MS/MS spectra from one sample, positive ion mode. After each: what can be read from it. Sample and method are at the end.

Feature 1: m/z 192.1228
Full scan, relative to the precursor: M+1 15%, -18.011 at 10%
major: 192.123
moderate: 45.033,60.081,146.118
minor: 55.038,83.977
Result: Composition C8H18NO4+; not identified further. Class: Carboxylic acids and derivatives. (p = 0.98). It comes off at 356 s. Collision energy 50.
Peaks: 45.033 = C2H5O+ (C6H13NO3 lost) | 60.081 = C3H10N+ (C5H8O4 lost) | 146.118 = C7H16NO2+ (CH2O2 lost) | 192.123 = C8H18NO4+ (precursor)

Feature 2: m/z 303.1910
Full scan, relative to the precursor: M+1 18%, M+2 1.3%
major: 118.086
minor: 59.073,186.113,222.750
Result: Composition C14H27N2O5+; not identified further. (p = 0.99). It comes off at 357 s. Collision energy 50.
Peaks: 118.086 = C5H12NO2+ (C9H15NO3 lost)

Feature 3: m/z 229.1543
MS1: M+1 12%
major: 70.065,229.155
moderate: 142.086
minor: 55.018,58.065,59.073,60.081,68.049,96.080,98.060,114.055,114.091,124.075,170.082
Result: Composition C11H21N2O3+; not identified further. Class: Carboxylic acids and derivatives. (p = 0.99). It comes off at 362 s. Collision energy 50.
Peaks: 58.065 = C3H8N+ (C8H13NO3 lost) | 60.081 = C3H10N+ (C8H11NO3 lost) | 70.065 = C4H8N+ (C7H13NO3 lost) | 114.055 = C5H8NO2+ (C6H13NO lost) | 124.075 = C7H10NO+ (C4H11NO2 lost) | 142.086 = C7H12NO2+ (C4H9NO lost) | 229.155 = C11H21N2O3+ (precursor)

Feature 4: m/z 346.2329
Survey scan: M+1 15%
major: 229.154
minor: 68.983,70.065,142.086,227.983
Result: Composition C16H32N3O5+; not identified further. (p = 0.98). It comes off at 366 s. Collision energy 50.
Structure candidates for C16H28N2O5 [M+NH4]+, most likely first: CC(C)C(NC(=O)C1CCCN(C(=O)OC(C)(C)C)C1)C(=O)O 13% | other 87%
Peaks: 70.065 = C4H8N+ | 142.086 = C7H12NO2+ | 229.154 = C11H21N2O3+ (C5H11NO2 lost)

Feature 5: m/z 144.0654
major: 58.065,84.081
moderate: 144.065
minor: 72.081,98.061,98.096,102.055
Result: Composition C6H10NO3+; not identified further. (p = 1.00). It comes off at 368 s. Collision energy 50.
Peaks: 58.065 = C3H8N+ (C3H2O3 lost) | 72.081 = C4H10N+ (C2O3 lost) | 98.061 = C5H8NO+ (CH2O2 lost) | 102.055 = C4H8NO2+ (C2H2O lost) | 144.065 = C6H10NO3+ (precursor)

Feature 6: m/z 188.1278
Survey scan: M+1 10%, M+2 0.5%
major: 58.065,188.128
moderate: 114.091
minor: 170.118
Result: Composition C9H18NO3+; not identified further. (p = 0.99). It comes off at 371 s. Collision energy 50.
Peaks: 58.065 = C3H8N+ (C6H10O3 lost) | 114.091 = C6H12NO+ (C3H6O2 lost) | 170.118 = C9H16NO2+ (H2O lost) | 188.128 = C9H18NO3+ (precursor)

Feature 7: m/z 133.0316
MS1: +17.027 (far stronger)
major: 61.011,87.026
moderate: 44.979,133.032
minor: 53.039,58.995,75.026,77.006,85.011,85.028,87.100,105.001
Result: Composition C5H9O2S+; not identified further. (p = 1.00). It comes off at 374 s. Collision energy 50.
Peaks: 44.979 = CHS+ (C4H8O2 lost) | 53.039 = C4H5+ (CH4O2S lost) | 58.995 = C2H3S+ (C3H6O2 lost) | 61.011 = C2H5S+ (C3H4O2 lost) | 75.026 = C3H7S+ (C2H2O2 lost) | 77.006 = C2H5OS+ (C3H4O lost) | 85.011 = C4H5S+ (CH4O2 lost) | 85.028 = C4H5O2+ (CH4S lost) | 87.026 = C4H7S+ (CH2O2 lost) | 105.001 = C3H5O2S+ (C2H4 lost) | 133.032 = C5H9O2S+ (precursor)

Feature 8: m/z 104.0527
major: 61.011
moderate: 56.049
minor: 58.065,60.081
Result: Composition C4H10NS+; not identified further. May be an in-source fragment. (p = 1.00). It comes off at 374 s. Collision energy 50.
Peaks: 56.049 = C3H6N+ (CH4S lost) | 58.065 = C3H8N+ (CH2S lost) | 60.081 = C3H10N+ (CS lost) | 61.011 = C2H5S+ (C2H5N lost)

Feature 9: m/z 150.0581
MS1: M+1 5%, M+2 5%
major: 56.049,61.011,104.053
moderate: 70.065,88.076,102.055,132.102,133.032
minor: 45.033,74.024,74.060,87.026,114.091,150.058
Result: Neutral formula C5H11NO2S ([M+H]+); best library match Methionine, SMILES C(=O)(O)C(N)CCSC. Class: Organic acids and derivatives / Carboxylic acids and derivatives. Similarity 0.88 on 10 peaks. It comes off at 377 s. Collision energy 50.
Peaks: 56.049 = C3H6N+ (C2H6O2S lost) | 61.011 = C2H5S+ (C3H7NO2 lost) | 74.024 = C2H4NO2+ (C3H8S lost) | 74.060 = C3H8NO+ (C2H4OS lost) | 87.026 = C4H7S+ (CH5NO2 lost) | 102.055 = C4H8NO2+ (CH4S lost) | 104.053 = C4H10NS+ (CH2O2 lost) | 133.032 = C5H9O2S+ (NH3 lost) | 150.058 = C5H12NO2S+ (precursor)

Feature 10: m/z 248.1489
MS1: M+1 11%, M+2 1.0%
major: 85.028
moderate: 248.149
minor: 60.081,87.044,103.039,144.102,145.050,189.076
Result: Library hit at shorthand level: CAR 4:0;O | C11H21NO5 | [M+H]+. Class: acylcarnitine. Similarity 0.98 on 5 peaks. It comes off at 378 s. Collision energy 50.
Peaks: 60.081 = C3H10N+ (C8H12O5 lost) | 85.028 = C4H5O2+ (C7H17NO3 lost) | 103.039 = C4H7O3+ (C7H15NO2 lost) | 144.102 = C7H14NO2+ (C4H8O3 lost) | 189.076 = C8H13O5+ (C3H9N lost) | 248.149 = C11H22NO5+ (precursor)

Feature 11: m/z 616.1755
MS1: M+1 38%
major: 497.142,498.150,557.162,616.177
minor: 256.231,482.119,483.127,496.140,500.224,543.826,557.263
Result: Unassigned. It comes off at 379 s. Collision energy 50.

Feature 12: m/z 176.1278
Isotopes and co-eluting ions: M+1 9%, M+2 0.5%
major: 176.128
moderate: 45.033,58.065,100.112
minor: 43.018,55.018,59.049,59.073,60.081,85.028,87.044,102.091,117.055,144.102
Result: Composition C8H18NO3+; not identified further. (p = 0.99). It comes off at 380 s. Collision energy 50.
Peaks: 45.033 = C2H5O+ (C6H13NO2 lost) | 55.018 = C3H3O+ (C5H15NO2 lost) | 58.065 = C3H8N+ (C5H10O3 lost) | 60.081 = C3H10N+ (C5H8O3 lost) | 85.028 = C4H5O2+ (C4H13NO lost) | 87.044 = C4H7O2+ (C4H11NO lost) | 100.112 = C6H14N+ (C2H4O3 lost) | 117.055 = C5H9O3+ (C3H9N lost) | 144.102 = C7H14NO2+ (CH4O lost) | 176.128 = C8H18NO3+ (precursor)

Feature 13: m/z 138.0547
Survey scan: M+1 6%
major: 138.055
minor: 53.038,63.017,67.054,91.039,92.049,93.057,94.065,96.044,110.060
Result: Composition C7H8NO2+; not identified further. Class: Pyridines and derivatives. (p = 1.00). It comes off at 381 s. Collision energy 50.
Peaks: 53.038 = C4H5+ (C3H3NO2 lost) | 67.054 = C5H7+ (C2HNO2 lost) | 92.049 = C6H6N+ (CH2O2 lost) | 94.065 = C6H8N+ (CO2 lost) | 96.044 = C5H6NO+ (C2H2O lost) | 110.060 = C6H8NO+ (CO lost) | 138.055 = C7H8NO2+ (precursor)

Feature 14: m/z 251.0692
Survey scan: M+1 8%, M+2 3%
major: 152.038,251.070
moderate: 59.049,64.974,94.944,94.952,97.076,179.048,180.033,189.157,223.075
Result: Composition C8H15N2O5S+; not identified further. (p = 0.99). It comes off at 384 s. Collision energy 50.
Peaks: 59.049 = C3H7O+ (C5H8N2O4S lost) | 97.076 = C5H9N2+ (C3H6O5S lost) | 152.038 = C4H10NO3S+ (C4H5NO2 lost) | 179.048 = C5H11N2O3S+ (C3H4O2 lost) | 180.033 = C5H10NO4S+ (C3H5NO lost) | 223.075 = C7H15N2O4S+ (CO lost) | 251.070 = C8H15N2O5S+ (precursor)

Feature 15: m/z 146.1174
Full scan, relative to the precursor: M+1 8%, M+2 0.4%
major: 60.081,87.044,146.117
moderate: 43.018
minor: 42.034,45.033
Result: Composition C7H16NO2+; not identified further. (p = 1.00). It comes off at 385 s. Collision energy 50.
Peaks: 43.018 = C2H3O+ (C5H13NO lost) | 45.033 = C2H5O+ (C5H11NO lost) | 60.081 = C3H10N+ (C4H6O2 lost) | 87.044 = C4H7O2+ (C3H9N lost) | 146.117 = C7H16NO2+ (precursor)

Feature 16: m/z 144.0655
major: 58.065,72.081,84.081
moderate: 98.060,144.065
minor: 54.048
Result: Composition C6H10NO3+; not identified further. (p = 1.00). It comes off at 391 s. Collision energy 50.
Peaks: 58.065 = C3H8N+ (C3H2O3 lost) | 72.081 = C4H10N+ (C2O3 lost) | 98.060 = C5H8NO+ (CH2O2 lost) | 144.065 = C6H10NO3+ (precursor)

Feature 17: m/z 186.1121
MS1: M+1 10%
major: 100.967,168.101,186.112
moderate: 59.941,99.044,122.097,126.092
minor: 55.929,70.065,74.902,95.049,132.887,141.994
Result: Likely formula C9H15NO3 ([M+H]+, ion C9H16NO3+). (p = 0.95). It comes off at 397 s. Collision energy 50.
Structure candidates for C9H15NO3 [M+H]+, most likely first: CC1(O)CN2CCCC2C1C(=O)O 23% | Otonecine, CN1CC=C(CO)C(=O)C(O)CC1 4% | other 73%
Peaks: 70.065 = C4H8N+ (C5H8O3 lost) | 95.049 = C6H7O+ (C3H9NO2 lost) | 99.044 = C5H7O2+ (C4H9NO lost) | 122.097 = C8H12N+ (CH2O2 + H2O lost) | 126.092 = C7H12NO+ (C2H4O2 lost) | 168.101 = C9H14NO2+ (H2O lost) | 186.112 = C9H16NO3+ (precursor)

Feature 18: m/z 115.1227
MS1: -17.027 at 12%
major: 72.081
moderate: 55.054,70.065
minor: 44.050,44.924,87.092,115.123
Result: Likely formula C6H14N2 ([M+H]+, ion C6H15N2+). (p = 0.74). It comes off at 397 s. Collision energy 50.
Structure candidates for C6H14N2 [M+H]+, most likely first: 2,4,5-trimethylimidazolidine, CC1NC(C)C(C)N1 5% | 2-methyl-1,3-diazepane, CC1NCCCCN1 4% | N'-ethenylbutane-1,4-diamine, C=CNCCCCN 4% | 2-(aziridin-1-yl)-2-methylpropan-1-amine, CC(C)(CN)N1CC1 3% | other 84%
Peaks: 44.050 = C2H6N+ (C4H9N lost) | 55.054 = C4H7+ (C2H8N2 lost) | 70.065 = C4H8N+ (C2H7N lost) | 72.081 = C4H10N+ (C2H5N lost) | 87.092 = C4H11N2+ (C2H4 lost) | 115.123 = C6H15N2+ (precursor)

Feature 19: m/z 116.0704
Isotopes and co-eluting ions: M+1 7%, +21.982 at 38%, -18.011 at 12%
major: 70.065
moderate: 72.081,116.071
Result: Proline, O=C(O)C1CCCN1; C5H9NO2, [M+H]+. No standard was run. Class: Carboxylic acids and derivatives. (p = 0.96). It comes off at 397 s. Collision energy 50.
Structure candidates for C5H9NO2 [M+H]+, most likely first: Proline, O=C(O)C1CCCN1 96% | other 4%
Peaks: 70.065 = C4H8N+ pyrrolinium (proline/pyrrolidine immonium) | 72.081 = C4H10N+ (CO2 lost) | 116.071 = C5H10NO2+ (precursor)

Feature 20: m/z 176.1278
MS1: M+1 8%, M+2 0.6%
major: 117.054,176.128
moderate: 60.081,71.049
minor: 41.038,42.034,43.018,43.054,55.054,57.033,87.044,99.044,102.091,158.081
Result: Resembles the [M+H]+ spectrum of Carnitine (C[N+](C)(C)CC(O)CC(=O)[O-], m/z 162.1125); the precursor differs by +CH2. So [M+H]+ of C8H17NO3. Most simply one more CH2 (methylated form or homolog), position undetermined. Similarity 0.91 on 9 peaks. It comes off at 403 s. Collision energy 50.
Peaks: 41.038 = C3H5+ (C5H13NO3 lost) | 43.018 = C2H3O+ (C6H15NO2 lost) | 43.054 = C3H7+ (C5H11NO3 lost) | 55.054 = C4H7+ (C4H11NO3 lost) | 57.033 = C3H5O+ (C5H13NO2 lost) | 60.081 = C3H10N+ (C5H8O3 lost) | 71.049 = C4H7O+ (C4H11NO2 lost) | 99.044 = C5H7O2+ (C3H11NO lost) | 102.091 = C5H12NO+ (C3H6O2 lost) | 117.054 = C5H9O3+ (C3H9N lost) | 176.128 = C8H18NO3+ (precursor)

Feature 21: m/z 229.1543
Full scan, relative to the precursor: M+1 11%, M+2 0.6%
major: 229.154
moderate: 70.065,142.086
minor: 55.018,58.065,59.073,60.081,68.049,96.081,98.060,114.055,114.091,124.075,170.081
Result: Composition C11H21N2O3+; not identified further. Class: Carboxylic acids and derivatives. (p = 0.99). It comes off at 403 s. Collision energy 50.
Structure candidates for C11H20N2O3 [M]+, most likely first: Tmap, CC(C(=O)N1CCCC1C(=O)[O-])[N+](C)(C)C 30% | other 70%
Peaks: 58.065 = C3H8N+ (C8H13NO3 lost) | 60.081 = C3H10N+ (C8H11NO3 lost) | 70.065 = C4H8N+ (C7H13NO3 lost) | 96.081 = C6H10N+ (C5H11NO3 lost) | 114.055 = C5H8NO2+ (C6H13NO lost) | 114.091 = C6H12NO+ (C5H9NO2 lost) | 124.075 = C7H10NO+ (C4H11NO2 lost) | 142.086 = C7H12NO2+ (C4H9NO lost) | 170.081 = C8H12NO3+ (C3H9N lost) | 229.154 = C11H21N2O3+ (precursor)

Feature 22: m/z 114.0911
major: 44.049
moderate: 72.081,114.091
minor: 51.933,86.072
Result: Composition C6H12NO+; not identified further. (p = 0.99). It comes off at 404 s. Collision energy 50.
Peaks: 44.049 = C2H6N+ (C4H6O lost) | 72.081 = C4H10N+ (C2H2O lost) | 114.091 = C6H12NO+ (precursor)

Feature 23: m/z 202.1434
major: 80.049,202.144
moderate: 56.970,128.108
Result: Composition C10H20NO3+; not identified further. (p = 0.94). It comes off at 405 s. Collision energy 50.
Peaks: 80.049 = C5H6N+ (C5H14O3 lost) | 128.108 = C7H14NO+ (C3H6O2 lost) | 202.144 = C10H20NO3+ (precursor)

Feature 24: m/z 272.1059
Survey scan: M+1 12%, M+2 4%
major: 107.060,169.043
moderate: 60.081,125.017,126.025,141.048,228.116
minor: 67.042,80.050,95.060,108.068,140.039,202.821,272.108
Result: Composition C11H18N3O3S+; not identified further. Class: Carboxylic acids and derivatives. (p = 1.00). It comes off at 409 s. Collision energy 50.
Peaks: 60.081 = C3H10N+ | 107.060 = C6H7N2+ (C5H11NO3S lost) | 108.068 = C6H8N2+• | 125.017 = C5H5N2S+ (C6H13NO3 lost) | 126.025 = C5H6N2S+• | 141.048 = C6H9N2S+ (C5H9NO3 lost) | 169.043 = C7H9N2OS+ (C4H9NO2 lost) | 228.116 = C10H18N3OS+ (CO2 lost) | 272.108 = C11H18N3O3S+ (precursor)

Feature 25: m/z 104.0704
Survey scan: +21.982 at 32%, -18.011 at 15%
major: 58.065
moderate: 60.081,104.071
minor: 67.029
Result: Composition C4H10NO2+; not identified further. Class: Carboxylic acids and derivatives. (p = 1.00). It comes off at 409 s. Collision energy 50.
Structure candidates for C4H9NO2 [M+H]+, most likely first: Dimethylglycine, CN(C)CC(=O)O 7% | N-Ethylglycine, CCNCC(=O)O 6% | 2-aminobutyric acid, CCC(N)C(=O)O 5% | 3-amino-1-hydroxybutan-2-one, CC(N)C(=O)CO 4% | other 78%
Peaks: 58.065 = C3H8N+ (CH2O2 lost) | 60.081 = C3H10N+ (CO2 lost) | 104.071 = C4H10NO2+ (precursor)

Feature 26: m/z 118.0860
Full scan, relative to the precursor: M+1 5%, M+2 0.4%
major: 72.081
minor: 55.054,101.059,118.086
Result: Composition C5H12NO2+; not identified further. Class: Carboxylic acids and derivatives. (p = 1.00). It comes off at 412 s. Collision energy 50.
Peaks: 55.054 = C4H7+ (CH5NO2 lost) | 72.081 = C4H10N+ (CH2O2 lost) | 118.086 = C5H12NO2+ (precursor)

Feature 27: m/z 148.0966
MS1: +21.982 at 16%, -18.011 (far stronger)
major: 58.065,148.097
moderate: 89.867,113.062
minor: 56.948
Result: Composition C6H14NO3+; not identified further. (p = 1.00). It comes off at 413 s. Collision energy 50.
Peaks: 58.065 = C3H8N+ (C3H6O3 lost) | 148.097 = C6H14NO3+ (precursor)

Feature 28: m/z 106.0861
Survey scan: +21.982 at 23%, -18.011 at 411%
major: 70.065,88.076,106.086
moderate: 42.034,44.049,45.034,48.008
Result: Diethanolamine, C4H11NO2, [M+H]+, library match (level 2). SMILES OCCNCCO. (Organic nitrogen compounds > Organonitrogen compounds). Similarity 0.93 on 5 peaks. It comes off at 421 s. Collision energy 50.
Peaks: 42.034 = C2H4N+ (C2H8O2 lost) | 44.049 = C2H6N+ (C2H6O2 lost) | 45.034 = C2H5O+ (C2H7NO lost) | 70.065 = C4H8N+ (2 H2O lost) | 88.076 = C4H10NO+ (H2O lost) | 106.086 = C4H12NO2+ (precursor)

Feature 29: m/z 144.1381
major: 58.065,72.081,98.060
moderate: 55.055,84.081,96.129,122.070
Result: Composition C8H18NO+; not identified further. (p = 0.99). It comes off at 424 s. Collision energy 50.
Peaks: 55.055 = C4H7+ (C4H11NO lost) | 58.065 = C3H8N+ (C5H10O lost) | 72.081 = C4H10N+ (C4H8O lost) | 84.081 = C5H10N+ (C3H8O lost)

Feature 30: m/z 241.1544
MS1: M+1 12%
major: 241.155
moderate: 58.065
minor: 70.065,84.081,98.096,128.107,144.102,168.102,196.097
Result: Composition C12H21N2O3+; not identified further. Class: Carboxylic acids and derivatives. (p = 1.00). It comes off at 424 s. Collision energy 50.
Structure candidates, most likely first: N,N-dimethyl-prolyl-proline, C[N+]1(C)CCCC1C(=O)N1CCCC1C(=O)O as [M]+ 30% | CN(C)CCC=CC(=O)N1CCCC1C(=O)O as [M+H]+ (in silico) 3% | other 67%
Peaks: 58.065 = C3H8N+ (C9H13NO3 lost) | 70.065 = C4H8N+ (C8H13NO3 lost) | 84.081 = C5H10N+ (C7H11NO3 lost) | 98.096 = C6H12N+ (C6H9NO3 lost) | 128.107 = C7H14NO+ (C5H7NO2 lost) | 144.102 = C7H14NO2+ (C5H7NO lost) | 168.102 = C9H14NO2+ (C3H7NO lost) | 196.097 = C10H14NO3+ (C2H7N lost) | 241.155 = C12H21N2O3+ (precursor)

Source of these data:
MS platform: Thermo Orbitrap Exploris 240
Run type: pooled QC
Run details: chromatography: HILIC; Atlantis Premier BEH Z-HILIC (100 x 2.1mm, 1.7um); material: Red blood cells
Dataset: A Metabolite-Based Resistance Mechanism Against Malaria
